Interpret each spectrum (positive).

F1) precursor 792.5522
10-30% | 69.070 [C5H9+] / 79.054 [C6H7+] / 83.085 [C6H11+] / 85.101 [C6H13+] / 97.101 [C7H13+] / 105.070 [C8H9+] / 107.086 [C8H11+] / 109.101 [C8H13+] / 117.070 [C9H9+] / 119.086 [C9H11+] / 123.117 [C9H15+] / 131.085 [C10H11+] / 145.101 [C11H13+] / 341.305 [C21H41O3+]
30-70% | 67.054 [C5H7+] / 71.086 [C5H11+] / 81.070 [C6H9+] / 91.054 [C7H7+] / 93.070 [C7H9+] / 95.086 [C7H11+] / 184.073 [C5H15NO4P+]
above 70% of base peak | 651.535 [C43H71O4+]
ID: The ion is C45H79NO8P+. Likely class: Glycerophospholipids. (p = 1.00).

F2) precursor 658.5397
below 10% | 79.054 [C6H7+] / 83.086 [C6H11+] / 93.070 [C7H9+] / 105.070 [C8H9+] / 107.086 [C8H11+] / 121.101 [C9H13+] / 131.086 [C10H11+] / 133.101 [C10H13+] / 147.117 [C11H15+] / 623.501
10-30% | 67.054 [C5H7+] / 69.070 [C5H9+] / 81.070 [C6H9+] / 91.054 [C7H7+] / 95.086 [C7H11+] / 109.101 [C8H13+] / 119.086 [C9H11+] / 203.180 [C15H23+] / 269.226 [C20H29+] / 287.237 [C20H31O+] / 361.272
above 70% of base peak | 337.274 [C21H37O3+]
ID: DG 18:2_20:4, C41H68O5, [M+NH4]+; diacylglycerol by its class-specific fragments. Double-bond positions are not determined.

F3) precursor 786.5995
below 10% | 86.097 [C5H12N+] / 125.000 [C2H6O4P+] / 185.077 / 786.600 [C44H85NO8P+ (precursor)]
above 70% of base peak | 184.073 [C5H15NO4P+]
ID: PC 36:2, C44H84NO8P, [M+H]+; phosphatidylcholine by its class-specific fragments.

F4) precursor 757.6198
below 10% | 86.096 [C5H12N+]
above 70% of base peak | 184.073 [C5H15NO4P+]
ID: Lipid: SM 38:2;O2 (C43H85N2O6P, [M+H]+).

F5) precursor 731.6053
below 10% | 86.096 [C5H12N+] / 125.000
above 70% of base peak | 184.073 [C5H15NO4P+]
ID: Fragments are those of a sphingomyelin. Mass fits SM 36:1;O2, C41H83N2O6P, as [M+H]+.

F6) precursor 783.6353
below 10% | 86.096 [C5H12N+] / 125.000 / 185.077 / 578.521 / 600.505
10-30% | 146.982
above 70% of base peak | 184.073 [C5H15NO4P+]
ID: Likely formula C45H87N2O6P ([M+H]+, ion C45H88N2O6P+). (p = 0.96).

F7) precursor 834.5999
below 10% | 86.096 [C5H12N+] / 125.000
above 70% of base peak | 184.073 [C5H15NO4P+]
ID: [M+H]+ of PC 40:6, C48H84NO8P. (p = 0.98).

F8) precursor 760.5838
below 10% | 86.096 [C5H12N+] / 125.000 / 760.585 [C42H83NO8P+ (precursor)]
above 70% of base peak | 184.073 [C5H15NO4P+]
ID: Likely formula C42H82NO8P ([M+H]+, ion C42H83NO8P+). Likely class: Glycerophospholipids. (p = 0.94).

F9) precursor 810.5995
below 10% | 60.081 / 86.096 [C5H12N+] / 125.000 [C2H6O4P+] / 810.600 [C46H85NO8P+ (precursor)]
above 70% of base peak | 184.073 [C5H15NO4P+]
ID: Likely formula C46H84NO8P ([M+H]+, ion C46H85NO8P+). Likely class: Glycerophospholipids. (p = 0.93).

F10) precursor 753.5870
below 10% | 71.073 / 71.085 / 83.085 [C6H11+] / 135.055 / 185.078 / 530.526 [C34H69NNaO+] / 548.538 / 568.532 / 612.540
10-30% | 184.073
30-70% | 86.097 [C5H12N+] / 146.982 [C2H5NaO4P+]
above 70% of base peak | 570.523 [C36H69NNaO2+] / 694.515 [C38H74NNaO6P+] / 753.593 [C41H83N2NaO6P+ (precursor)]
ID: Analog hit: SM 36:2;O2 | [M+Na]+ | delta +2.0157 | +H2. Likely C41H83N2O6P, observed as [M+Na]+. Reads as two more hydrogens (a reduced form). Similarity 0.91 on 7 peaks.

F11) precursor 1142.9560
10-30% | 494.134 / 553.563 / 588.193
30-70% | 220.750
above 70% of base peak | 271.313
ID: No annotation.

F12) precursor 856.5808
below 10% | 67.054 / 71.073 / 71.086 / 81.070 / 85.101 / 91.054 / 93.070 / 95.086 [C7H11+] / 109.101 / 131.086 / 469.268 / 513.237 [C27H39NaO6P+] / 797.511 [C45H75NaO8P+]
10-30% | 651.535 [C43H71O4+]
30-70% | 86.096 [C5H12N+]
above 70% of base peak | 146.982 [C2H5NaO4P+] / 673.516
ID: [M+Na]+ of PC 40:6, C48H84NO8P. Another ion of the same compound would help confirm this. (p = 0.90).
